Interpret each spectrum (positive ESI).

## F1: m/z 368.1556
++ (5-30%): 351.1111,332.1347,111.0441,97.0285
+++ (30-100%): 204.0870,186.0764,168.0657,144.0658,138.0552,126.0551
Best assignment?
C14H26NO10+; most likely C14H25NO10 as [M+H]+. No structure assigned. Eluted at 50 s.
Peak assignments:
332.1347 C14H22NO8+ loss of 2 H2O
204.0870 C8H14NO5+
186.0764 C8H12NO4+
168.0657 C8H10NO3+
144.0658 C6H10NO3+
138.0552 C7H8NO2+
126.0551 C6H8NO2+
111.0441 C6H7O2+
97.0285 C5H5O2+

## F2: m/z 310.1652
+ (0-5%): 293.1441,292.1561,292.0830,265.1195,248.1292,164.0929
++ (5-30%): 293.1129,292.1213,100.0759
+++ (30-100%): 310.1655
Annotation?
Ion formula C16H24NO5+; adduct and structure open. This ion alone may not settle the call. Eluted at 96 s.
Peak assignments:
310.1655 C16H24NO5+ (precursor)
248.1292 C14H18NO3+ loss of C2H6O2
100.0759 C5H10NO+

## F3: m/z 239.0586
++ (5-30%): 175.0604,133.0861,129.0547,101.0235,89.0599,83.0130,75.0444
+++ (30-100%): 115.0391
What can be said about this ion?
Best ion formula, uncertain: C8H15O6S+. Eluted at 114 s.
Peak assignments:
175.0604 C7H11O5+ loss of CH4OS
133.0861 C6H13O3+
129.0547 C6H9O3+
115.0391 C5H7O3+
101.0235 C4H5O3+
89.0599 C4H9O2+
83.0130 C4H3O2+
75.0444 C3H7O2+

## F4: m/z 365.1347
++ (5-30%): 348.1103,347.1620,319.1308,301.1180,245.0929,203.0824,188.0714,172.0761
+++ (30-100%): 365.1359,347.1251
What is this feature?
C17H21N2O7+; most likely C17H20N2O7 as [M+H]+. No structure assigned. Eluted at 128 s.
Peak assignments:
365.1359 C17H21N2O7+ (precursor)
347.1251 C17H19N2O6+ loss of H2O
301.1180 C16H17N2O4+ loss of CH2O2 + H2O
245.0929 C13H13N2O3+
203.0824 C11H11N2O2+
188.0714 C11H10NO2+
172.0761 C11H10NO+

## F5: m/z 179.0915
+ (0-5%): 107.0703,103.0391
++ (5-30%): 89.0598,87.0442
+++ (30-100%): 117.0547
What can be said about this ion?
C7H15O5+; most likely C7H14O5 as [M+H]+. No structure assigned. Eluted at 133 s.
Peak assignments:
117.0547 C5H9O3+ loss of C2H6O2
89.0598 C4H9O2+ loss of C3H6O3
87.0442 C4H7O2+ loss of C3H8O3
Chance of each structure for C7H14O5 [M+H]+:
2-(2-hydroxyethoxy)ethyl 2-methoxyacetate, COCC(=O)OCCOCCO, p=0.17
none of these, p=0.83

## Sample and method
Source given for the study: environmental samples
MS platform: Q Exactive
Study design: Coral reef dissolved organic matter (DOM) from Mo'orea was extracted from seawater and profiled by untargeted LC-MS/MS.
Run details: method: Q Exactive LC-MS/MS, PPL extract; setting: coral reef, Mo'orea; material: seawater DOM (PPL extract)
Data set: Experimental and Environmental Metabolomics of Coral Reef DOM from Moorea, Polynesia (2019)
